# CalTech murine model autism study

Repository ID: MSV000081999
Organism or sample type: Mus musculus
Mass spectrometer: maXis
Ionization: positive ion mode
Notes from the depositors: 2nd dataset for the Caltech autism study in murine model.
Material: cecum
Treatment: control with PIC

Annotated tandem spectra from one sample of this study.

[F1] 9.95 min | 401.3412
strong (>30%): 137.0596 [C8H9O2+] 177.0906 [C11H13O2+]
medium (5-30%): 138.0626 151.0756 [C9H11O2+] 163.0748 [C10H11O2+] 191.1086 399.3133 401.3395 [C27H45O2+ precursor]
weak (<5%): 111.1157 [C8H15+] 275.2013 [C18H27O2+ (loss of C9H18)]
Annotation?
Ion formula C27H45O2+; adduct and structure open. Class: Prenol lipids.
Chance of each structure for C27H44O2 [M+H]+: CC(=CCCC1(C)CCc2cc(O)cc(C)c2O1)CCCC(C)CCCC(C)C (0.30); something else (0.70)

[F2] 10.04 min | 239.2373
strong (>30%): 81.0704 [C6H9+ (loss of C10H22O)] 83.0857 [C6H11+ (loss of C10H20O)] 85.1008 [C6H13+ (loss of C10H18O)] 95.0869 109.1021 [C8H13+ (loss of C8H18O)] 123.1174 [C9H15+ (loss of C7H16O)] 239.2355 [C16H31O+ precursor]
medium (5-30%): 97.1022 [C7H13+ (loss of C9H18O)] 99.1166 [C7H15+ (loss of C9H16O)] 110.1061 113.1317 [C8H17+ (loss of C8H14O)] 125.1340 137.1338 165.1671
What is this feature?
Ion formula C16H31O+; adduct and structure open. Class: Fatty Acyls. May be an in-source fragment.

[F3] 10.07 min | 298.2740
strong (>30%): 257.2478 [C16H33O2+ (loss of C2H3N)] 275.2593
medium (5-30%): 85.1023 [C6H13+] 95.0851 [C7H11+] 97.1015 [C7H13+] 239.2376 [C16H31O+ (loss of C2H5NO)] 240.2421 258.2531
weak (<5%): 111.1178 [C8H15+ (loss of C10H21NO2)]
Identity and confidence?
Ion formula C18H36NO2+; adduct and structure open.

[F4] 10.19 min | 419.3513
strong (>30%): 123.0436 [C7H7O2+] 137.0588 [C8H9O2+] 177.0900 [C11H13O2+] 403.3550
medium (5-30%): 109.0655 [C7H9O+] 111.1169 [C8H15+] 151.0730 163.0755 [C10H11O2+] 178.0964 191.1091 255.2127 401.3381 [C27H45O2+ (loss of H2O)] 404.3663 417.3369
Best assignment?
Tentative composition C27H47O3+.

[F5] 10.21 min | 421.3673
strong (>30%): 123.0435 [C7H7O2+] 137.0602 [C8H9O2+] 403.3578 [C27H47O2+ (loss of H2O)]
medium (5-30%): 124.0477 138.0675 163.0773 177.0928 189.1627 [C14H21+] 191.1105 401.3429 404.3623 419.3481
weak (<5%): 113.1311 [C8H17+] 151.0751 [C9H11O2+]
Annotation?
Likely formula C27H48O3 ([M+H]+, ion C27H49O3+).

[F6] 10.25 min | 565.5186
strong (>30%): 265.2517 [C18H33O+] 283.2630 [C18H35O2+]
medium (5-30%): 109.1032 135.1182 139.1122 [C9H15O+] 149.1335 [C11H17+] 213.1842 [C13H25O2+] 227.2034 247.2434 [C18H31+] 266.2534 284.2665 529.4893 530.4995 547.5077 [C36H67O3+ (loss of H2O)]
What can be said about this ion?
Ion formula C36H69O4+; adduct and structure open. Class: Fatty Acyls.

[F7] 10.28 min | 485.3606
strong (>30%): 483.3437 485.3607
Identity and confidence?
Unassigned.

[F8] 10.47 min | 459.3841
strong (>30%): 165.0906 [C10H13O2+] 441.3716 [C30H49O2+ (loss of H2O)]
medium (5-30%): 109.1022 [C8H13+] 123.1148 166.0927 177.0945 177.1598 189.0903 [C12H13O2+] 195.1327 199.1366 223.1714 442.3784 443.3425 457.2820
Identity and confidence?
Ion formula C30H51O3+; adduct and structure open.

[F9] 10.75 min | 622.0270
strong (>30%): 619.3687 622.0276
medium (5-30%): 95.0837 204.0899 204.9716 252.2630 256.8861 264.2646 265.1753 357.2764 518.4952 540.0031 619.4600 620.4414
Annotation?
Unassigned.

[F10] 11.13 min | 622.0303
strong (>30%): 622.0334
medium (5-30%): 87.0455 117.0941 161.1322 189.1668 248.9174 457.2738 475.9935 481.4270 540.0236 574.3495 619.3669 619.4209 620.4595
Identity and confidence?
Unknown.

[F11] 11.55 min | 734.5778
strong (>30%): 282.2790 [C18H36NO+] 554.5148 [C34H68NO4+ (loss of C6H12O6)] 572.5268 [C34H70NO5+ (loss of C6H10O5)] 573.5249 [C38H69O3+ (loss of C2H11NO7)]
medium (5-30%): 264.2693 [C18H34N+] 265.2612 270.2785 [C17H36NO+] 300.2859 536.5032 [C34H66NO3+ (loss of C6H14O7)] 555.5162 574.5281 734.5883
weak (<5%): 318.3005 [C18H40NO3+] 732.5105
Best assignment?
Likely formula C40H79NO10 ([M+H]+, ion C40H80NO10+). Class: Sphingolipids.

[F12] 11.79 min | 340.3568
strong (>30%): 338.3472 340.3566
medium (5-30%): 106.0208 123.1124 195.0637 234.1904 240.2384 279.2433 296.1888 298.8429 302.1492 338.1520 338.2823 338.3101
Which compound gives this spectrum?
No annotation.

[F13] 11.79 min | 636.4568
strong (>30%): 495.4417 [C31H59O4+ (loss of C2H8NO4P)] 496.4371 [C30H58NO4+ (loss of C3H9O4P)]
medium (5-30%): 95.0826 97.1006 [C7H13+] 117.0899 [C6H13O2+] 121.1031 123.1167 [C9H15+] 157.1171 211.2068 [C14H27O+] 284.8147 347.1445 394.2761 497.4462 633.4121
Which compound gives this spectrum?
Fragments are those of a phosphatidylethanolamine. Mass fits PE 28:0, C33H66NO8P, as [M+H]+.

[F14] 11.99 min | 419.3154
strong (>30%): 149.0237 [C8H5O3+]
medium (5-30%): 85.1018 [C6H13+] 127.1493 [C9H19+] 141.0918 [C8H13O2+] 150.0240 167.0314 251.0792 261.1473 [C16H21O3+ (loss of C10H22O)] 275.1705 278.8292 293.1769 [C17H25O4+ (loss of C9H18)] 318.0988
weak (<5%): 151.1178 379.2225
What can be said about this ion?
Likely formula C26H42O4 ([M+H]+, ion C26H43O4+). Class: Benzene and substituted derivatives.
Chance of each structure for C26H42O4 [M+H]+: Diisononyl phthalate, CC(C)CCCCCCOC(=O)c1ccccc1C(=O)OCCCCCCC(C)C (0.10); bis(2,5-dimethylheptan-4-yl) benzene-1,2-dicarboxylate, CCC(C)C(CC(C)C)OC(=O)c1ccccc1C(=O)OC(CC(C)C)C(C)CC (0.04); Octyl decyl phthalate, CCCCCCCCCCOC(=O)c1ccccc1C(=O)OCCCCCCCC (0.03); something else (0.83)

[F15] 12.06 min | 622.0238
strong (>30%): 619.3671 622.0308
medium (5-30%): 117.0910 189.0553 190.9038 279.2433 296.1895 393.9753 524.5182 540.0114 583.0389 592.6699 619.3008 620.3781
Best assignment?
No annotation.

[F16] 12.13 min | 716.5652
strong (>30%): 264.2682 [C18H34N+] 265.2722 536.5018 [C34H66NO3+ (loss of C6H12O6)] 698.5593 [C40H76NO8+ (loss of H2O)] 699.5631
medium (5-30%): 252.2700 [C17H34N+] 253.2739 282.2779 [C18H36NO+] 518.4936 [C34H64NO2+ (loss of C6H14O7)] 519.4908 [C38H63+ (loss of C2H15NO9)] 537.4988 [C38H65O+ (loss of C2H13NO8)] 554.5089 698.5018 700.5673
Best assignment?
Likely formula C40H77NO9 ([M+H]+, ion C40H78NO9+).

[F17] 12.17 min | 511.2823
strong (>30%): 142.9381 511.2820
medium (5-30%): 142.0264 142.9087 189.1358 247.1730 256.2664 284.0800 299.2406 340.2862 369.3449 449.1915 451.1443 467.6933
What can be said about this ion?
Not annotated.

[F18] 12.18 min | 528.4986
strong (>30%): 510.4870 [C32H64NO3+ (loss of H2O)] 528.4999 [C32H66NO4+ precursor]
medium (5-30%): 238.2528 [C16H32N+] 256.2624 [C16H34NO+] 270.2806 [C17H36NO+] 492.4755 [C32H62NO2+ (loss of 2 H2O)] 511.4894
weak (<5%): 95.0870 254.2419 257.2619 269.2464 [C17H33O2+] 284.2975 493.4827 512.5024
Annotation?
Likely formula C32H65NO4 ([M+H]+, ion C32H66NO4+). Class: Sphingolipids.

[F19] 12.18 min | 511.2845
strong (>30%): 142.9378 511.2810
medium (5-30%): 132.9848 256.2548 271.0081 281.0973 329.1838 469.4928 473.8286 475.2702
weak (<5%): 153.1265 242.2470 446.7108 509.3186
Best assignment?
No confident match or formula.

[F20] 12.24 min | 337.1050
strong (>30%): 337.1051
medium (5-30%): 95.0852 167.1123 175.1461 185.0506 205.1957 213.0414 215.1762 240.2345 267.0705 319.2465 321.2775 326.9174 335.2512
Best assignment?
No annotation.

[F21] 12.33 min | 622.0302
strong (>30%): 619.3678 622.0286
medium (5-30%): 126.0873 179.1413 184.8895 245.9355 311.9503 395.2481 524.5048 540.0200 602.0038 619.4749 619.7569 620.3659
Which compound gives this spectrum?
Unknown.

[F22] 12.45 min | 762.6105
strong (>30%): 282.2795 [C18H36NO+] 582.5433 [C36H72NO4+ (loss of C6H12O6)] 600.5542 [C36H74NO5+ (loss of C6H10O5)] 601.5565 [C40H73O3+ (loss of C2H11NO7)]
medium (5-30%): 184.0772 264.2686 [C18H34N+] 265.2574 270.2782 [C17H36NO+] 300.2892 [C18H38NO2+] 564.5194 583.5487 602.5641 759.5137 762.6000 [C42H84NO10+ precursor]
What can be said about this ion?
Likely formula C42H83NO10 ([M+H]+, ion C42H84NO10+). Class: Sphingolipids.

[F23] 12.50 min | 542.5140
strong (>30%): 524.5037 [C33H66NO3+ (loss of H2O)] 542.5150 [C33H68NO4+ precursor]
medium (5-30%): 252.2718 266.2869 270.2795 [C17H36NO+] 284.2967 [C18H38NO+] 506.4925 [C33H64NO2+ (loss of 2 H2O)] 525.5049
weak (<5%): 240.2689 [C16H34N+] 254.2459 [C16H32NO+] 256.2638 [C16H34NO+] 271.2806 488.4826 [C33H62NO+ (loss of 3 H2O)] 507.5022
What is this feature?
Likely formula C33H67NO4 ([M+H]+, ion C33H68NO4+). Class: Sphingolipids.

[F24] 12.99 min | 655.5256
strong (>30%): 145.0608 [C5H9N2O3+] 280.2608 308.2577 [C19H34NO2+] 395.2897 [C22H39N2O4+] 413.3000 [C22H41N2O5+] 637.5169 [C37H69N2O6+ (loss of H2O)] 655.5240 [C37H71N2O7+ precursor]
medium (5-30%): 106.0489 [C3H8NO3+] 163.0732 233.2288 251.2354 [C17H31O+] 326.2771 330.2621 [C18H36NO4+] 550.4776
What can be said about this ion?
Likely formula C37H70N2O7 ([M+H]+, ion C37H71N2O7+).
Chance of each structure for C37H70N2O7 [M+H]+: CC(C)CCCCCCCCCCCC(=O)OC(CCCCCCCCCCCC(C)C)CC(=O)NCC(=O)NC(CO)C(=O)O (0.49); NAGlySer 15:0/17:0, CCCCCCCCCCCCCCC(=O)OC(CCCCCCCC)CCCCCCCC(=O)NCC(=O)NC(CO)C(=O)O (0.05); something else (0.46)
